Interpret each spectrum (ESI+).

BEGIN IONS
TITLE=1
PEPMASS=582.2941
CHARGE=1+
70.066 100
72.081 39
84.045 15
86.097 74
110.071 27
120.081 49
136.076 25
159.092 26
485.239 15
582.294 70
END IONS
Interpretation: Ion C25H45N5NaO7S+, likely [M+Na]+ of C25H45N5O7S; structure open. This ion alone may not settle the call. Retention 178 s.
Peak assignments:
  70.066 C4H8N+
  72.081 C4H10N+
  84.045 C4H6NO+
  86.097 C5H12N+
  110.071 C5H8N3+
  120.081 C8H10N+
  136.076 C8H10NO+
  159.092 C10H11N2+
  582.294 C25H45N5NaO7S+ (precursor)

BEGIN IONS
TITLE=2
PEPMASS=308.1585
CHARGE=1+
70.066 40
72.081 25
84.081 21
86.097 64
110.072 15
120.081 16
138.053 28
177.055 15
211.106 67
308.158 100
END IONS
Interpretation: Ion C13H23N3NaO4+, likely [M+Na]+ of C13H23N3O4; structure open. Retention 109 s.
Peak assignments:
  70.066 C4H8N+
  72.081 C4H10N+
  84.081 C5H10N+
  86.097 C5H12N+
  110.072 C5H8N3+ (loss of C8H15NaO4)
  120.081 C8H10N+ (loss of C5H13N2NaO4)
  138.053 C5H9NNaO2+ (loss of C8H14N2O2)
  177.055 C10H9O3+ (loss of C3H14N3NaO)
  211.106 C8H16N2NaO3+ (loss of C5H7NO)
  308.158 C13H23N3NaO4+ (precursor)

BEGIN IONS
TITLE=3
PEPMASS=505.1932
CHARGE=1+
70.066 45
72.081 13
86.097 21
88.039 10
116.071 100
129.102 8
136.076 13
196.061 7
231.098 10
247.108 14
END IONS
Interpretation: The ion is C23H29N4O9+. Retention 133 s.
Peak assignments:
  70.066 C4H8N+
  72.081 C4H10N+
  86.097 C5H12N+
  88.039 C3H6NO2+
  116.071 C5H10NO2+
  129.102 C6H13N2O+
  136.076 C8H10NO+
  196.061 C9H10NO4+
  231.098 C9H15N2O5+
  247.108 C13H15N2O3+

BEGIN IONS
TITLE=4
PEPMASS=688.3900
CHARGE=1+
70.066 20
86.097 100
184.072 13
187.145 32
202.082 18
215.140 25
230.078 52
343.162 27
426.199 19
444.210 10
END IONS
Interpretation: Ion C30H54N7O11+, likely [M+H]+ of C30H53N7O11; structure open. Retention 202 s.
Peak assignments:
  70.066 C4H8N+
  86.097 C5H12N+
  184.072 C7H10N3O3+
  187.145 C9H19N2O2+
  202.082 C7H12N3O4+
  215.140 C10H19N2O3+
  230.078 C8H12N3O5+
  444.210 C18H30N5O8+

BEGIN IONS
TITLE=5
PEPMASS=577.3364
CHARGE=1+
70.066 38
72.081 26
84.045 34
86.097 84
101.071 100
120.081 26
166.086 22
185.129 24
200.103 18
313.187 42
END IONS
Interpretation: Ion C28H45N6O7+, likely [M+H]+ of C28H44N6O7; structure open. Retention 177 s.
Peak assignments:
  70.066 C4H8N+
  72.081 C4H10N+
  84.045 C4H6NO+
  86.097 C5H12N+
  101.071 C4H9N2O+
  120.081 C8H10N+
  166.086 C9H12NO2+
  185.129 C9H17N2O2+
  200.103 C8H14N3O3+
  313.187 C14H25N4O4+
Possible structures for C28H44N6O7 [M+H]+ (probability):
  0.20 CCC(C)C(N)C(=O)NC(C)C(=O)NC(CCC(N)=O)C(=O)NC(C(=O)NC(Cc1ccccc1)C(=O)O)C(C)C (in silico)
  0.80 none of these

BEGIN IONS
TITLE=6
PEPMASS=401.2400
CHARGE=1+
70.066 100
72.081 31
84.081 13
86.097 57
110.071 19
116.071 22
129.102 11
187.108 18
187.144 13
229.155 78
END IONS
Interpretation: Ion C18H33N4O6+, likely [M+H]+ of C18H32N4O6; structure open. Retention 99 s.
Peak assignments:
  70.066 C4H8N+
  72.081 C4H10N+
  84.081 C5H10N+
  86.097 C5H12N+
  110.071 C5H8N3+
  116.071 C5H10NO2+
  129.102 C6H13N2O+
  187.108 C8H15N2O3+
  187.144 C9H19N2O2+
  229.155 C11H21N2O3+ (loss of C7H12N2O3)

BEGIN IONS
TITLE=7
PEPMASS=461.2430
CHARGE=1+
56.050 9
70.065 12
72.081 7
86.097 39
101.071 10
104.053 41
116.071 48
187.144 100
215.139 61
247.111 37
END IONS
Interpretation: Ion C20H37N4O6S+, likely [M+H]+ of C20H36N4O6S; structure open. Retention 156 s.
Peak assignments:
  56.050 C3H6N+
  70.065 C4H8N+
  72.081 C4H10N+
  86.097 C5H12N+
  101.071 C4H9N2O+
  104.053 C4H10NS+
  116.071 C5H10NO2+
  187.144 C9H19N2O2+
  215.139 C10H19N2O3+

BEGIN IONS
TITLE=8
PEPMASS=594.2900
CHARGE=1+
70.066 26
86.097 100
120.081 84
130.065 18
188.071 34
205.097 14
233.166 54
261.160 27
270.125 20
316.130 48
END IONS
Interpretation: Ion C31H40N5O7+, likely [M+H]+ of C31H39N5O7; structure open. Class: Polypeptides. Retention 223 s.
Peak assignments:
  70.066 C4H8N+
  86.097 C5H12N+
  120.081 C8H10N+
  130.065 C9H8N+
  188.071 C11H10NO2+
  205.097 C11H13N2O2+
  233.166 C14H21N2O+
  261.160 C15H21N2O2+
  270.125 C15H16N3O2+
  316.130 C16H18N3O4+
Possible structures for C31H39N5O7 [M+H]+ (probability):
  0.09 CC(C)CC(N)C(=O)NC(Cc1ccccc1)C(=O)NC(CCC(=O)O)C(=O)NC(Cc1c[nH]c2ccccc12)C(=O)O (in silico)
  0.06 CCC(C)C(N)C(=O)NC(Cc1ccccc1)C(=O)NC(CCC(=O)O)C(=O)NC(Cc1c[nH]c2ccccc12)C(=O)O (in silico)
  0.85 none of these

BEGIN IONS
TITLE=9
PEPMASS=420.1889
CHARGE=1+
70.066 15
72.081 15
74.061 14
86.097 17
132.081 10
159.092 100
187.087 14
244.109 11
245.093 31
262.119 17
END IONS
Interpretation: Ion C19H26N5O6+, likely [M+H]+ of C19H25N5O6; structure open. Class: Polypeptides. Retention 102 s.
Peak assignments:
  70.066 C4H8N+
  72.081 C4H10N+
  74.061 C3H8NO+
  86.097 C5H12N+
  132.081 C9H10N+
  159.092 C10H11N2+
  187.087 C11H11N2O+
  244.109 C13H14N3O2+ (loss of C6H12N2O4)
  245.093 C13H13N2O3+ (loss of C6H13N3O3)
  262.119 C13H16N3O3+ (loss of C6H10N2O3)
Possible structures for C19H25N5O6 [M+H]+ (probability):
  0.08 CC(O)C(N)C(=O)NCC(=O)NC(Cc1c[nH]c2ccccc12)C(=O)NCC(=O)O (in silico)
  0.03 CC(O)C(NC(=O)CN)C(=O)NC(Cc1c[nH]c2ccccc12)C(=O)NCC(=O)O (in silico)
  0.89 none of these

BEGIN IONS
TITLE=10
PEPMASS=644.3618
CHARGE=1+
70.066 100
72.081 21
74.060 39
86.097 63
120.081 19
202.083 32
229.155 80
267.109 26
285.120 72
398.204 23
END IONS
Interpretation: Ion C28H50N7O10+, likely [M+H]+ of C28H49N7O10; structure open. Retention 174 s.
Peak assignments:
  70.066 C4H8N+
  72.081 C4H10N+
  74.060 C3H8NO+
  86.097 C5H12N+
  120.081 C8H10N+
  202.083 C7H12N3O4+
  229.155 C11H21N2O3+
  267.109 C11H15N4O4+
  285.120 C11H17N4O5+

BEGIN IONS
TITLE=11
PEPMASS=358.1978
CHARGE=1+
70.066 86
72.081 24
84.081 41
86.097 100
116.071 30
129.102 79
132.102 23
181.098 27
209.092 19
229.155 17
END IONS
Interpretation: Ion C16H28N3O6+, likely [M+H]+ of C16H27N3O6; structure open. Class: Carboxylic acids and derivatives. Retention 59 s.
Peak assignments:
  70.066 C4H8N+
  72.081 C4H10N+
  84.081 C5H10N+
  86.097 C5H12N+
  116.071 C5H10NO2+
  129.102 C6H13N2O+
  132.102 C6H14NO2+
  181.098 C9H13N2O2+ (loss of C7H15NO4)
  209.092 C10H13N2O3+ (loss of C6H15NO3)
  229.155 C11H21N2O3+ (loss of C5H7NO3)
Possible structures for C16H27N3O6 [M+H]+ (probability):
  0.12 Pro-Glu-Ile, CCC(C)C(NC(=O)C(CCC(=O)O)NC(=O)C1CCCN1)C(=O)O
  0.03 Glu-Ile-Pro, CCC(C)C(NC(=O)C(N)CCC(=O)O)C(=O)N1CCCC1C(=O)O
  0.85 none of these

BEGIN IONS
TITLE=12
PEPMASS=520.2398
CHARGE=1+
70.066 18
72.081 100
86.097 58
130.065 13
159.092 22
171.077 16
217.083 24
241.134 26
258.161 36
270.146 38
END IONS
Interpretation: Ion C24H34N5O8+, likely [M+H]+ of C24H33N5O8; structure open. Retention 106 s.
Peak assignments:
  70.066 C4H8N+
  72.081 C4H10N+
  86.097 C5H12N+
  130.065 C9H8N+
  159.092 C10H11N2+
  171.077 C7H11N2O3+
  217.083 C8H13N2O5+
  241.134 C15H17N2O+
  258.161 C15H20N3O+
  270.146 C12H20N3O4+

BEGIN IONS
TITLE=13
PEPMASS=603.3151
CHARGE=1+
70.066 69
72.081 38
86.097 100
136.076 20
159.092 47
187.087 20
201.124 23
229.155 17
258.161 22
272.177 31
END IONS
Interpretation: Ion C29H43N6O8+, likely [M+H]+ of C29H42N6O8; structure open. Retention 186 s.
Peak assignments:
  70.066 C4H8N+
  72.081 C4H10N+
  86.097 C5H12N+
  136.076 C8H10NO+
  159.092 C10H11N2+
  187.087 C11H11N2O+
  201.124 C9H17N2O3+
  229.155 C11H21N2O3+
  258.161 C15H20N3O+
  272.177 C16H22N3O+

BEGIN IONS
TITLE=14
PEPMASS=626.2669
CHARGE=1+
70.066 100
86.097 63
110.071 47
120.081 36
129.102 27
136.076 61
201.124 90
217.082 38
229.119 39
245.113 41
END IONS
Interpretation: The ion is C27H40N5O12+. Retention 150 s.
Peak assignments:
  70.066 C4H8N+
  86.097 C5H12N+
  110.071 C5H8N3+
  120.081 C8H10N+
  129.102 C6H13N2O+
  136.076 C8H10NO+
  201.124 C9H17N2O3+
  217.082 C8H13N2O5+
  229.119 C10H17N2O4+
  245.113 C10H17N2O5+

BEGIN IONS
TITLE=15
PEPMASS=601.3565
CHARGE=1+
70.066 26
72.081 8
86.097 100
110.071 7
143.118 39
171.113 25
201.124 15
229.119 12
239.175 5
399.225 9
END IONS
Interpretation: Ion C27H49N6O9+, likely [M+H]+ of C27H48N6O9; structure open. Retention 206 s.
Peak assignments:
  70.066 C4H8N+
  72.081 C4H10N+
  86.097 C5H12N+
  110.071 C5H8N3+
  143.118 C7H15N2O+
  171.113 C8H15N2O2+
  201.124 C9H17N2O3+
  239.175 C13H23N2O2+
  399.225 C18H31N4O6+

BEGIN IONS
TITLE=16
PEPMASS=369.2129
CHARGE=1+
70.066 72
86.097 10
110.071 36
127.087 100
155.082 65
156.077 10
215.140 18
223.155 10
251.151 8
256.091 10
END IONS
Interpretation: Ion C17H29N4O5+, likely [M+H]+ of C17H28N4O5; structure open. Retention 49 s.
Peak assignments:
  70.066 C4H8N+
  86.097 C5H12N+
  110.071 C5H8N3+
  127.087 C6H11N2O+
  155.082 C7H11N2O2+
  156.077 C6H10N3O2+
  215.140 C10H19N2O3+ (loss of C7H10N2O2)
  223.155 C11H19N4O+ (loss of C6H10O4)
  251.151 C12H19N4O2+ (loss of C5H10O3)
Possible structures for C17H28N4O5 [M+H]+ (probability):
  0.22 CC(C)C(NC(=O)C1CCCN1C(=O)C1CCCN1C(=O)CN)C(=O)O (in silico)
  0.78 none of these

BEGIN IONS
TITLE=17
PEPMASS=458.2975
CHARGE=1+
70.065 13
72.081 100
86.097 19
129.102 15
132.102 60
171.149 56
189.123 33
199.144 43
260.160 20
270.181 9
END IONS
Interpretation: Ion C21H40N5O6+, likely [M+H]+ of C21H39N5O6; structure open. Retention 156 s.
Peak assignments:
  70.065 C4H8N+
  72.081 C4H10N+
  86.097 C5H12N+
  129.102 C6H13N2O+
  132.102 C6H14NO2+
  171.149 C9H19N2O+
  189.123 C8H17N2O3+
  199.144 C10H19N2O2+
  260.160 C11H22N3O4+ (loss of C10H18N2O2)
  270.181 C13H24N3O3+ (loss of C8H16N2O3)
Possible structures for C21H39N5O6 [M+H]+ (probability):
  0.11 CC(C)CC(NC(=O)CNC(=O)C(C)NC(=O)C(NC(=O)C(N)C(C)C)C(C)C)C(=O)O (in silico)
  0.89 none of these

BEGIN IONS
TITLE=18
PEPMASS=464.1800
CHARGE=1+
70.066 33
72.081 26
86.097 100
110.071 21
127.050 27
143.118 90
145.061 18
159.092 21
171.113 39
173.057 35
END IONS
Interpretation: The ion is C20H31KN3O7+. This ion alone may not settle the call. Retention 71 s.
Peak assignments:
  70.066 C4H8N+
  72.081 C4H10N+
  86.097 C5H12N+
  110.071 C5H8N3+
  127.050 C5H7N2O2+
  143.118 C7H15N2O+
  145.061 C5H9N2O3+
  159.092 C10H11N2+
  171.113 C8H15N2O2+
  173.057 C6H9N2O4+

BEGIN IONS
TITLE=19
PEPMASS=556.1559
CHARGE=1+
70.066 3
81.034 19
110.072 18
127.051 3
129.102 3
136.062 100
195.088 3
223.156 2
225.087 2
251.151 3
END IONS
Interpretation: The ion is C20H27N7O10P+. Retention 31 s.
Peak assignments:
  81.034 C5H5O+
  110.072 C5H8N3+
  136.062 C5H6N5+

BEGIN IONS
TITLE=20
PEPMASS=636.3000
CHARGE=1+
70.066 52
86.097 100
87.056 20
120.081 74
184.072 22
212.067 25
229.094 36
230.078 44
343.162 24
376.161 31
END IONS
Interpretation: Ion C28H42N7O10+, likely [M+H]+ of C28H41N7O10; structure open. Retention 163 s.
Peak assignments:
  70.066 C4H8N+
  86.097 C5H12N+
  87.056 C3H7N2O+
  120.081 C8H10N+
  184.072 C7H10N3O3+
  212.067 C8H10N3O4+
  229.094 C8H13N4O4+
  230.078 C8H12N3O5+
  343.162 C14H23N4O6+

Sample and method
Species: Mus musculus
Instrument: Q Exactive
Extract: methanol-water (1:1)
Method: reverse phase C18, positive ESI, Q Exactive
Data set: ABX 3D Mouse Plates 1-16
Tags: 3DMouse
Accession: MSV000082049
